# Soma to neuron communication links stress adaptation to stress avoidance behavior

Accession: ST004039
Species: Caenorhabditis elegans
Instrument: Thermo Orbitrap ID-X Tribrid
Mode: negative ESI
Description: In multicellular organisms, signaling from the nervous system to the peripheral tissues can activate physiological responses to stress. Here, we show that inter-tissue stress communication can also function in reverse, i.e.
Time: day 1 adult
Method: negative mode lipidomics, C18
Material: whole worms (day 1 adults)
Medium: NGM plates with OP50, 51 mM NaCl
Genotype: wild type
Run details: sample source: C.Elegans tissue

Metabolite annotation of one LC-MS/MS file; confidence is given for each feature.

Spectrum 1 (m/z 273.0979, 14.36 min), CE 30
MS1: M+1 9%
54.9884 [21] | 57.9637 [20] | 59.0139 [81] [C2H3O2-] | 87.0089 [75] [C3H3O3-] | 169.0867 [33] [C9H13O3-] | 213.0774 [100] [C10H13O5- loss of C2H4O2] | 273.0982 [64] [C12H17O7- (precursor)]
-> Composition C12H17O7-; not identified further. Confidence 0.99.

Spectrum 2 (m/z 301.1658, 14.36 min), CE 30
54.0819 [18] | 59.0137 [100] [C2H3O2-] | 87.0087 [26] [C3H3O3-] | 222.8710 [20] | 301.1645 [45] [C15H25O6- (precursor)]
-> Composition C15H25O6-; not identified further. Confidence 0.90.

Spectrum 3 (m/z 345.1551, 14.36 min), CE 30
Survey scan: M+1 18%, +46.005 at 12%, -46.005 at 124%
59.0138 [100] [C2H3O2-] | 87.0088 [31] [C3H3O3-] | 113.0603 [38] [C6H9O2-] | 184.9880 [21] | 345.1559 [26] [C16H25O8- (precursor)]
-> Composition C16H25O8-; not identified further. Confidence 0.91.

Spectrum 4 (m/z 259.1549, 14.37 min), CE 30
57.0348 [14] [C3H5O-] | 59.0138 [52] [C2H3O2-] | 73.9578 [13] | 87.0086 [100] [C3H3O3-] | 87.0449 [14] [C4H7O2-] | 99.0450 [19] [C5H7O2-] | 114.8438 [14] | 143.0711 [19] [C7H11O3-] | 259.1562 [40] [C13H23O5- (precursor)]
-> Composition C13H23O5-; not identified further. Confidence 1.00.

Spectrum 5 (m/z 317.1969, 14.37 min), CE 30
57.0346 [24] [C3H5O-] | 59.0138 [100] [C2H3O2-] | 73.0294 [18] [C3H5O2-] | 87.0089 [54] [C3H3O3-] | 99.0454 [71] [C5H7O2-] | 113.0600 [20] [C6H9O2-] | 143.0709 [20] [C7H11O3-] | 235.9780 [18] | 237.9340 [16] | 287.9717 [18] | 317.1992 [34] [C16H29O6- (precursor)]
-> Composition C16H29O6-; not identified further. Confidence 0.98.

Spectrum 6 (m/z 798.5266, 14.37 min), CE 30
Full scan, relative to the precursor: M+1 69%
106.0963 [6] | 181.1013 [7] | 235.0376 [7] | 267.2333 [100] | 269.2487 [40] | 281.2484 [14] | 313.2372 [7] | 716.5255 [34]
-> No confident match or formula.

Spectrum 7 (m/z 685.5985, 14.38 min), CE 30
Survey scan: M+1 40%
87.0087 [16] [C3H3O3-] | 97.0660 [21] [C6H9O-] | 113.0615 [19] [C6H9O2-] | 158.9758 [17] | 239.2013 [100] [C15H27O2-] | 267.2331 [98] [C17H31O2-] | 610.9625 [17]
-> Formula only (level 4): ion C41H81O7-; adduct uncertain.

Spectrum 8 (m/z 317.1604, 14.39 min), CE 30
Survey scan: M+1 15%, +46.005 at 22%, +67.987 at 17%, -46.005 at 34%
57.0348 [24] [C3H5O-] | 59.0137 [100] [C2H3O2-] | 73.0296 [21] [C3H5O2-] | 87.0087 [34] [C3H3O3-] | 97.0662 [17] [C6H9O-] | 99.0454 [55] [C5H7O2-] | 113.0611 [23] [C6H9O2-] | 127.0398 [17] [C6H7O3-] | 264.1223 [16]
-> Composition C15H25O7-; not identified further. Confidence 0.92.

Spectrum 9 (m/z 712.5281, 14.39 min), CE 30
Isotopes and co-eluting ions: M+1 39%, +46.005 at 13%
147.1405 [2] | 267.2330 [100] [C17H31O2-] | 268.2378 [5] | 279.2329 [5] [C18H31O2-] | 444.2903 [4] | 462.2998 [8] [C23H45NO6P-] | 467.0601 [2] | 712.5338 [9] [C40H75NO7P- (precursor)]
-> Best ion formula, uncertain: C40H75NO7P-.

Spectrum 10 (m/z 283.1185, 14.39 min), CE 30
57.0347 [100] [C3H5O-] | 59.0137 [91] [C2H3O2-] | 127.1341 [71]
-> Composition C14H19O6-; not identified further. Confidence 0.97.

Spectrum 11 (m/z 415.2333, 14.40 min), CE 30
59.0139 [100] [C2H3O2-] | 87.0087 [32] [C3H3O3-] | 388.2897 [22] | 415.2350 [25] [C21H35O8- (precursor)]
-> Composition C21H35O8-; not identified further. Confidence 0.97.

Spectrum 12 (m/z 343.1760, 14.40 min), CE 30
59.0139 [100] [C2H3O2-] | 87.0088 [39] [C3H3O3-] | 111.0810 [28] [C7H11O-] | 329.8680 [30]
-> Composition C17H27O7-; not identified further. Confidence 0.94.

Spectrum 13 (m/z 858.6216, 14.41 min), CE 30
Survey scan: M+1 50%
168.0430 [4] [C4H11NO4P-] | 224.0694 [3] | 267.2329 [4] | 269.2485 [10] [C17H33O2-] | 281.2486 [76] [C18H33O2-] | 282.2520 [4] | 295.2642 [100] [C19H35O2-] | 296.2677 [6] | 307.2642 [21] [C20H35O2-] | 309.2797 [2] | 506.3252 [4] [C25H49NO7P-] | 520.3411 [3] | 784.5861 [38] [C44H83NO8P- loss of C3H6O2] | 785.5897 [6]
-> Head-group and chain ions give phosphatidylcholine: PC 18:1_19:1, C45H86NO8P, [M+CH3COO]-. Double-bond positions are not determined.

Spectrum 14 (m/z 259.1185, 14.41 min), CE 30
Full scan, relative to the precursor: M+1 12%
57.0347 [14] [C3H5O-] | 59.0138 [58] [C2H3O2-] | 87.0086 [86] [C3H3O3-] | 165.8952 [13] | 165.9940 [14] | 177.8217 [12] | 259.1193 [100] [C12H19O6- (precursor)]
-> Composition C12H19O6-; not identified further. Confidence 0.99.

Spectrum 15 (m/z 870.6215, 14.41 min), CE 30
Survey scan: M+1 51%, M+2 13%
124.0571 [2] | 168.0432 [5] [C4H11NO4P-] | 224.0679 [2] | 265.2169 [3] | 279.2352 [7] | 281.2512 [3] | 283.2644 [87] [C18H35O2-] | 284.2692 [5] | 293.2490 [35] [C19H33O2-] | 294.2539 [3] | 295.2648 [13] [C19H35O2-] | 305.2029 [4] | 305.2486 [100] [C20H33O2-] | 306.2522 [5] | 433.4733 [3] | 508.3386 [6] | 530.3212 [3] | 796.5869 [36] [C45H83NO8P- loss of C3H6O2] | 797.5921 [7]
-> Head-group and chain ions give phosphatidylcholine: PC 18:0_20:3, C46H86NO8P, [M+CH3COO]-.

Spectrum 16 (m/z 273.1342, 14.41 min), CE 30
59.0139 [92] [C2H3O2-] | 87.0088 [56] [C3H3O3-] | 113.0607 [32] [C6H9O2-] | 125.0609 [19] [C7H9O2-] | 169.0863 [24] [C9H13O3-] | 213.0778 [56] [C10H13O5- loss of C3H8O] | 255.1259 [26] | 273.1348 [100] [C13H21O6- (precursor)]
-> Composition C13H21O6-; not identified further. Confidence 1.00.

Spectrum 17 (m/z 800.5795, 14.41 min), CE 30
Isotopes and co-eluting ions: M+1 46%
257.7613 [4] | 281.2486 [100] [C18H33O2-] | 281.2849 [8] [C19H37O-] | 282.2516 [4] | 293.2506 [9] | 417.2788 [5] [C29H37O2-] | 768.5544 [5] [C43H79NO8P- loss of CH4O] | 792.9471 [4] | 800.5735 [29] [C44H83NO9P- (precursor)]
-> Ion C44H83NO9P-, likely [M-H]- of C44H84NO9P; structure open. Likely class: Glycerophospholipids. Confidence 0.92.

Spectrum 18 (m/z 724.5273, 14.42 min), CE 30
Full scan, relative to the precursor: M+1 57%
277.2173 [100] [C18H29O2-] | 278.2218 [5] | 446.3053 [6] [C23H45NO5P-] | 464.3145 [11] [C23H47NO6P-] | 724.5277 [7] [C41H75NO7P- (precursor)]
-> [M-H]- of PE O-36:4, C41H76NO7P. Confidence 0.91.

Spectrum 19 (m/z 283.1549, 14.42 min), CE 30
57.0347 [70] [C3H5O-] | 83.0504 [64] [C5H7O-] | 238.0398 [55] | 283.1560 [100] [C15H23O5- (precursor)]
-> Composition C15H23O5-; not identified further. Confidence 0.94.

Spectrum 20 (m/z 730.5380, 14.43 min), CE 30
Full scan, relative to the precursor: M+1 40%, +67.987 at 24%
127.0961 [8] | 241.2177 [40] [C15H29O2-] | 267.2328 [100] [C17H31O2-] | 269.2501 [31] | 281.2491 [64] [C18H33O2-] | 283.2652 [22] [C18H35O2-] | 309.2806 [30] [C20H37O2-] | 314.2768 [8]
-> Ion C40H77NO8P-, likely [M-H]- of C40H78NO8P; structure open. Likely class: Glycerophospholipids. Confidence 0.94.
